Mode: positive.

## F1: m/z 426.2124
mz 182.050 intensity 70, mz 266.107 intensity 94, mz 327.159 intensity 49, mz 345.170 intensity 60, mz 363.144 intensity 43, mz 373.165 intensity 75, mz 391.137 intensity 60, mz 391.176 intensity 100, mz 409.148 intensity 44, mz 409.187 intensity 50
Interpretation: Likely formula C21H28O8 ([M+NH4]+, ion C21H32NO8+). RT 340 s.
Peak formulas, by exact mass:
327.159 = C20H23O4+ (loss of CH9NO4)
345.170 = C20H25O5+ (loss of CH7NO3)
363.144 = C19H23O7+ (loss of C2H9NO)
373.165 = C21H25O6+ (loss of 2 H2O + NH3)
391.176 = C21H27O7+ (loss of H2O + NH3)
409.187 = C21H29O8+ (loss of NH3)

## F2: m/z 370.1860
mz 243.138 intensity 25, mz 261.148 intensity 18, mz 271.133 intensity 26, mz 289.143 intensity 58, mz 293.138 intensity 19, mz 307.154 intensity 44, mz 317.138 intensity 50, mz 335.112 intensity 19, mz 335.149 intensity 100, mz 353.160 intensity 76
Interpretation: Likely formula C18H24O7 ([M+NH4]+, ion C18H28NO7+). RT 341 s.
Peak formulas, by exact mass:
243.138 = C16H19O2+
261.148 = C16H21O3+
271.133 = C17H19O3+ (loss of CH9NO4)
289.143 = C17H21O4+ (loss of CH7NO3)
293.138 = C16H21O5+ (loss of C2H7NO2)
307.154 = C17H23O5+ (loss of CH5NO2)
317.138 = C18H21O5+ (loss of 2 H2O + NH3)
335.149 = C18H23O6+ (loss of H2O + NH3)
353.160 = C18H25O7+ (loss of NH3)

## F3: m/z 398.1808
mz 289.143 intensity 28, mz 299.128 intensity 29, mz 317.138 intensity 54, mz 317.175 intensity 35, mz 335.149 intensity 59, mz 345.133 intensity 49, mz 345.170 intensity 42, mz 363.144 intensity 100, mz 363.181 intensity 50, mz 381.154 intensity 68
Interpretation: Likely formula C19H24O8 ([M+NH4]+, ion C19H28NO8+). RT 341 s.
Peak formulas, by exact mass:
289.143 = C17H21O4+
299.128 = C18H19O4+ (loss of CH9NO4)
317.138 = C18H21O5+ (loss of CH7NO3)
335.149 = C18H23O6+ (loss of CH5NO2)
345.133 = C19H21O6+ (loss of 2 H2O + NH3)
363.144 = C19H23O7+ (loss of H2O + NH3)
381.154 = C19H25O8+ (loss of NH3)

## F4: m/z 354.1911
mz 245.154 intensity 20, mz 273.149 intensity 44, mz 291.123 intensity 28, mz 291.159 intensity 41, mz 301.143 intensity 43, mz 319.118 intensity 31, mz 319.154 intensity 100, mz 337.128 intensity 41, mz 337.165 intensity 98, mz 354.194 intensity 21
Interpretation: Likely formula C18H24O6 ([M+NH4]+, ion C18H28NO6+). RT 343 s.
Peak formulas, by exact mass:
245.154 = C16H21O2+
273.149 = C17H21O3+ (loss of CH7NO3)
291.123 = C16H19O5+ (loss of C2H9NO)
291.159 = C17H23O4+ (loss of CH5NO2)
301.143 = C18H21O4+ (loss of 2 H2O + NH3)
319.154 = C18H23O5+ (loss of H2O + NH3)
337.165 = C18H25O6+ (loss of NH3)
354.194 = C18H28NO6+ (precursor)

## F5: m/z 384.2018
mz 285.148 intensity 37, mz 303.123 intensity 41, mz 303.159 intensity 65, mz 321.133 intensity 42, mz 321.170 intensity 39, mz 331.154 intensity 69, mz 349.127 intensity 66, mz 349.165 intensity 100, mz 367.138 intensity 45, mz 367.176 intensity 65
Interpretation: Likely formula C19H26O7 ([M+NH4]+, ion C19H30NO7+). RT 344 s.
Peak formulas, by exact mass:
285.148 = C18H21O3+ (loss of CH9NO4)
303.123 = C17H19O5+ (loss of C2H11NO2)
303.159 = C18H23O4+ (loss of CH7NO3)
321.133 = C17H21O6+ (loss of C2H9NO)
321.170 = C18H25O5+ (loss of CH5NO2)
331.154 = C19H23O5+ (loss of 2 H2O + NH3)
349.165 = C19H25O6+ (loss of H2O + NH3)
367.176 = C19H27O7+ (loss of NH3)

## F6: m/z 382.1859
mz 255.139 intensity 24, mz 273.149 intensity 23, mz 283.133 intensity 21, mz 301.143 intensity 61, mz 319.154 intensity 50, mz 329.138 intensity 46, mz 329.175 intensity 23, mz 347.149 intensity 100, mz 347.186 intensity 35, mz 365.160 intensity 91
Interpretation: Likely formula C19H24O7 ([M+NH4]+, ion C19H28NO7+). RT 345 s.
Peak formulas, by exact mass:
255.139 = C17H19O2+
273.149 = C17H21O3+
283.133 = C18H19O3+ (loss of CH9NO4)
301.143 = C18H21O4+ (loss of CH7NO3)
319.154 = C18H23O5+ (loss of CH5NO2)
329.138 = C19H21O5+ (loss of 2 H2O + NH3)
347.149 = C19H23O6+ (loss of H2O + NH3)
365.160 = C19H25O7+ (loss of NH3)

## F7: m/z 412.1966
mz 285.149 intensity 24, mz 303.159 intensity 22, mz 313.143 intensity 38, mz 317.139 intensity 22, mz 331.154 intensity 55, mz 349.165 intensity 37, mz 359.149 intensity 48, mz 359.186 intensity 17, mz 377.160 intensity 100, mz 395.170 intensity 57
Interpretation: Likely formula C20H26O8 ([M+NH4]+, ion C20H30NO8+). RT 346 s.
Peak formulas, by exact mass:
285.149 = C18H21O3+
303.159 = C18H23O4+
313.143 = C19H21O4+ (loss of CH9NO4)
317.139 = C18H21O5+ (loss of C2H9NO3)
331.154 = C19H23O5+ (loss of CH7NO3)
349.165 = C19H25O6+ (loss of CH5NO2)
359.149 = C20H23O6+ (loss of 2 H2O + NH3)
377.160 = C20H25O7+ (loss of H2O + NH3)
395.170 = C20H27O8+ (loss of NH3)

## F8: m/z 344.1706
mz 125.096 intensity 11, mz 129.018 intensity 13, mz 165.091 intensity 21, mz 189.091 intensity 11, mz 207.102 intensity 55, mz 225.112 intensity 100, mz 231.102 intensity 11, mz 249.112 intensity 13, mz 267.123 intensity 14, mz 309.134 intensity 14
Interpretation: Likely formula C16H22O7 ([M+NH4]+, ion C16H26NO7+). RT 347 s.
Peak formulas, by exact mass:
125.096 = C8H13O+
129.018 = C5H5O4+
165.091 = C10H13O2+
189.091 = C12H13O2+
207.102 = C12H15O3+
225.112 = C12H17O4+
231.102 = C14H15O3+
249.112 = C14H17O4+ (loss of C2H9NO3)
267.123 = C14H19O5+ (loss of C2H7NO2)
309.134 = C16H21O6+ (loss of H2O + NH3)

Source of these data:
Source given for the study: Ocean Environmental Samples
Mass spectrometer: Q Exactive
Sample: method: Q Exactive
Project: 220420 EcoHABMBARI0421 EnvMetabOrbi
